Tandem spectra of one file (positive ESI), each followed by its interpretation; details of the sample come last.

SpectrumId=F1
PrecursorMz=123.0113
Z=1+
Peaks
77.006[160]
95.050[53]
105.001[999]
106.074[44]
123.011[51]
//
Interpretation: C3H7O3S+; most likely C3H6O3S as [M+H]+. No structure assigned. Retention time: 207 s.
Peak assignments: 77.006 C2H5OS+ loss of CH2O2; 105.001 C3H5O2S+ loss of H2O; 123.011 precursor

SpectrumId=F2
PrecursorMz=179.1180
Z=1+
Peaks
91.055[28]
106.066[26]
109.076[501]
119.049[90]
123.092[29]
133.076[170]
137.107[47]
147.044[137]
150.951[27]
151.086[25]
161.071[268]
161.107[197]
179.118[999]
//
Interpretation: Composition C10H15N2O+; not identified further. Retention time: 190 s.
Peak assignments: 91.055 C7H7+ loss of C3H8N2O; 106.066 C7H8N+ loss of C3H7NO; 109.076 C6H9N2+ loss of C4H6O; 119.049 C8H7O+ loss of C2H8N2; 123.092 C7H11N2+ loss of C3H4O; 133.076 C8H9N2+ loss of C2H6O; 137.107 C8H13N2+ loss of C2H2O; 151.086 C8H11N2O+ loss of C2H4; 161.107 C10H13N2+ loss of H2O; 179.118 precursor

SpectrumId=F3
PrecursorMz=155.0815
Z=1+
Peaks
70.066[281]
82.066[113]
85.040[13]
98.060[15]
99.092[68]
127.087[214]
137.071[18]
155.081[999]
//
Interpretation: [M+H]+ of C7H10N2O2: Cyclo-prolylglycine, O=C1NCC(=O)N2CCCC12, or an isomer much like it. Class: Carboxylic acids and derivatives. Retention time: 178 s.
Peak assignments: 70.066 C4H8N+ loss of C3H3NO2; 82.066 C5H8N+ loss of C2H3NO2; 85.040 C3H5N2O+ loss of C4H6O; 98.060 C5H8NO+ loss of C2H3NO; 99.092 C5H11N2+ loss of C2O2; 127.087 C6H11N2O+ loss of CO; 137.071 C7H9N2O+ loss of H2O; 155.081 precursor
Chance of each structure for C7H10N2O2 [M+H]+: Cyclo-prolylglycine, O=C1NCC(=O)N2CCCC12, p=0.92; something else, p=0.08

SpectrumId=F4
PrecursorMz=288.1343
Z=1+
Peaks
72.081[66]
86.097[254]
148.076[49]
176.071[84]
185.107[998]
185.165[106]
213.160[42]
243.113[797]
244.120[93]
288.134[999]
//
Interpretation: Ion formula probably C15H18N3O3+. Retention time: 201 s.
Peak assignments: 72.081 C4H10N+; 86.097 C5H12N+; 148.076 C9H10NO+; 176.071 C10H10NO2+; 185.107 C12H13N2+; 243.113 C14H15N2O2+ loss of CH3NO; 288.134 precursor

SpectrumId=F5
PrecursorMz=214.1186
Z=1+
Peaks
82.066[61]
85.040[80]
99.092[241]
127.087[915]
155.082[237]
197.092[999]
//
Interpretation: C9H16N3O3+; most likely C9H15N3O3 as [M+H]+. No structure assigned. Retention time: 193 s.
Peak assignments: 82.066 C5H8N+; 85.040 C3H5N2O+; 99.092 C5H11N2+; 127.087 C6H11N2O+ loss of C3H5NO2; 155.082 C7H11N2O2+ loss of C2H5NO; 197.092 C9H13N2O3+ loss of NH3
Chance of each structure for C9H15N3O3 [M+H]+: 2-[(2S,5S)-3,6-dioxo-5-propan-2-ylpiperazin-2-yl]acetamide, CC(C)C1NC(=O)C(CC(N)=O)NC1=O (in silico), p=0.19; something else, p=0.81

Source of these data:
Organism: Streptomyces scabies
Instrument: Q Exactive
Study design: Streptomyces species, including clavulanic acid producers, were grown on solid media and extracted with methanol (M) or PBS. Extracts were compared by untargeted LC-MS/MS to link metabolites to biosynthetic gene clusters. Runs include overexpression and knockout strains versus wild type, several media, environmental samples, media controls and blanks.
Medium: YMS
Extract: methanol
Genotype: knockout
Project: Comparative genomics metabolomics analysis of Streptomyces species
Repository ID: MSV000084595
